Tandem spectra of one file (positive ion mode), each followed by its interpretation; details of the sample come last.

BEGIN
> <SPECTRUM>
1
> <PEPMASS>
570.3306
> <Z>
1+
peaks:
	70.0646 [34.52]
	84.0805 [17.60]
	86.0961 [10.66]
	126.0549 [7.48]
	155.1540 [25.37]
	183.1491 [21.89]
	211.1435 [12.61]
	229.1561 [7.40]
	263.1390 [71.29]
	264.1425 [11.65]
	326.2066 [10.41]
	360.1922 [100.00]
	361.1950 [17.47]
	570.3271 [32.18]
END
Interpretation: C30H44N5O6+; most likely C30H43N5O6 as [M+H]+. No structure assigned. Class: Polypeptides. tR 382 s.
Possible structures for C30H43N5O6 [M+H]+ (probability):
- CC(C)CC(N)C(=O)N1CCCC1C(=O)N1CCCC1C(=O)N1CCCC1C(=O)NC(Cc1ccccc1)C(=O)O 24%
- CCC(C)C(NC(=O)C1CCCN1)C(=O)N1CCCC1C(=O)N1CCCC1C(=O)NC(Cc1ccccc1)C(=O)O (in silico) 5%
- CCC(C)C(N)C(=O)N1CCCC1C(=O)N1CCCC1C(=O)N1CCCC1C(=O)NC(Cc1ccccc1)C(=O)O (in silico) 3%
- not listed 68%
Fragment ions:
- 70.0646 = C4H8N+
- 84.0805 = C5H10N+
- 86.0961 = C5H12N+
- 126.0549 = C6H8NO2+
- 155.1540 = C9H19N2+
- 183.1491 = C10H19N2O+
- 211.1435 = C9H17N5O+•
- 229.1561 = C11H21N2O3+
- 263.1390 = C14H19N2O3+
- 360.1922 = C19H26N3O4+
- 570.3271 = C30H44N5O6+ (precursor)

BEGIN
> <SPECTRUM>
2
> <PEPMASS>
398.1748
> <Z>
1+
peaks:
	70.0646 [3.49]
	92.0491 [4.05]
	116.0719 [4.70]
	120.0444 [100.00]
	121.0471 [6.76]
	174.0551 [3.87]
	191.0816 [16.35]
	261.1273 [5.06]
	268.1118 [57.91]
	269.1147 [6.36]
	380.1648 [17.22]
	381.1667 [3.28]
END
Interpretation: C18H28N3O5S+; most likely C18H27N3O5S as [M+H]+. No structure assigned. tR 382 s.
Possible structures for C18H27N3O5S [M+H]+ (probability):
- CC(C)(CO)C(O)C(=O)NCCC(=O)NCCSC(=O)c1ccccc1N (in silico) 13%
- CC(C)(CO)C(O)C(=O)NCCC(=O)NCCSC(=O)c1ccc(N)cc1 (in silico) 3%
- not listed 84%
Fragment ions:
- 92.0491 = C6H6N+
- 116.0719 = C5H10NO2+
- 120.0444 = C7H6NO+
- 191.0816 = C10H11N2O2+
- 261.1273 = C11H21N2O3S+
- 268.1118 = C12H18N3O2S+
- 380.1648 = C18H26N3O4S+ (loss of H2O)

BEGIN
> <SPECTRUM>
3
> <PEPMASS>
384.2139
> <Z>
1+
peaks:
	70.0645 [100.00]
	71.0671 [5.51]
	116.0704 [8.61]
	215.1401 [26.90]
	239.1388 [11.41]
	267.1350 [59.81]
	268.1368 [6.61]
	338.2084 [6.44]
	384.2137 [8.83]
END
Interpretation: C18H30N3O6+; most likely C18H29N3O6 as [M+H]+. No structure assigned. tR 391 s.
Fragment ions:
- 70.0645 = C4H8N+
- 116.0704 = C5H10NO2+
- 215.1401 = C10H19N2O3+
- 239.1388 = C12H19N2O3+
- 267.1350 = C13H19N2O4+
- 338.2084 = C17H28N3O4+ (loss of CH2O2)
- 384.2137 = C18H30N3O6+ (precursor)

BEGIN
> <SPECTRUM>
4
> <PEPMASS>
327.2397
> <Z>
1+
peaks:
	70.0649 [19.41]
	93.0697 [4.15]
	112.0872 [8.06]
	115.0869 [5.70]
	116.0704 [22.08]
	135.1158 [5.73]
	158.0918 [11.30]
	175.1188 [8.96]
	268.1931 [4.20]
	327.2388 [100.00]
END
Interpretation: C16H31N4O3+; most likely C16H30N4O3 as [M+H]+. No structure assigned. Class: Carboxylic acids and derivatives. tR 396 s.
Fragment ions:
- 70.0649 = C4H8N+
- 93.0697 = C7H9+
- 112.0872 = C5H10N3+
- 115.0869 = C5H11N2O+
- 116.0704 = C5H10NO2+
- 175.1188 = C6H15N4O2+
- 327.2388 = C16H31N4O3+ (precursor)

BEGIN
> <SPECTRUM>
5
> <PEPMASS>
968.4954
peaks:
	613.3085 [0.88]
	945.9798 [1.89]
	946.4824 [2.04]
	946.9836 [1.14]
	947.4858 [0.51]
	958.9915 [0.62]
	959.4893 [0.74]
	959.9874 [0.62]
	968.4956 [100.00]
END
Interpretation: Unknown. tR 407 s.

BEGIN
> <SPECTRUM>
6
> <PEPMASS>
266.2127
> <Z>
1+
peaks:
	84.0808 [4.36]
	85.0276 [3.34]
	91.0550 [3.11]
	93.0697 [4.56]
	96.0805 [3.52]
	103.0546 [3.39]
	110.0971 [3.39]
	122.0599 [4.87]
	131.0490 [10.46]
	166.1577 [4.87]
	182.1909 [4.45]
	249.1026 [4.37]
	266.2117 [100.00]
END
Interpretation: The ion is C16H28NO2+. tR 454 s.
Fragment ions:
- 84.0808 = C5H10N+
- 91.0550 = C7H7+
- 93.0697 = C7H9+
- 96.0805 = C6H10N+
- 103.0546 = C8H7+
- 110.0971 = C7H12N+
- 122.0599 = C7H8NO+
- 131.0490 = C9H7O+
- 182.1909 = C12H24N+ (loss of C4H4O2)
- 266.2117 = C16H28NO2+ (precursor)

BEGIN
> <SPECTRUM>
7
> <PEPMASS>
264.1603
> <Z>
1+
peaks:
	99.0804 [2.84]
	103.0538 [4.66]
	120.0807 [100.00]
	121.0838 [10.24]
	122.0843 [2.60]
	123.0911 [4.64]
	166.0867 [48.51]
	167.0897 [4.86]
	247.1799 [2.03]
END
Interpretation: C15H21NO3, seen as [M+H]+. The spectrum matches Phe-C6:0, CCCCCC(=O)NC(Cc1ccccc1)C(=O)O (MSI level 2). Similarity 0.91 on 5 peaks. tR 484 s.
Fragment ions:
- 99.0804 = C6H11O+
- 103.0538 = C8H7+
- 120.0807 = C8H10N+ phenylalanine immonium
- 166.0867 = C9H12NO2+ (loss of C6H10O)

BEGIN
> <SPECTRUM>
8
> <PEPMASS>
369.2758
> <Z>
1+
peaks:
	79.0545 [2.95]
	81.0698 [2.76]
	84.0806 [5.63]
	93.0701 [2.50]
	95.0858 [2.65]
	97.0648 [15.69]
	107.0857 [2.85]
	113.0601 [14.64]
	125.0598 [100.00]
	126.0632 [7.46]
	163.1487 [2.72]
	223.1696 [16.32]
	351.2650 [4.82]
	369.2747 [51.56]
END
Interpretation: C20H37N2O4+; most likely C20H36N2O4 as [M+H]+. No structure assigned. tR 496 s.
Fragment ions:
- 84.0806 = C5H10N+
- 97.0648 = C6H9O+
- 113.0601 = C6H9O2+
- 125.0598 = C7H9O2+
- 223.1696 = C14H23O2+
- 351.2650 = C20H35N2O3+ (loss of H2O)
- 369.2747 = C20H37N2O4+ (precursor)

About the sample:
Species: Burkholderia thailandensis
Instrument: impact II
Study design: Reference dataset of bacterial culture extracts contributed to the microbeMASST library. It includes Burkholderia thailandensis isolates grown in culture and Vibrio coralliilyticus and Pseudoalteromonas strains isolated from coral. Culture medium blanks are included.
Material: bacterial culture extract
Extract: ethyl acetate (100%)
Keywords: microbeMAAST, Burkholderia, Virbrio
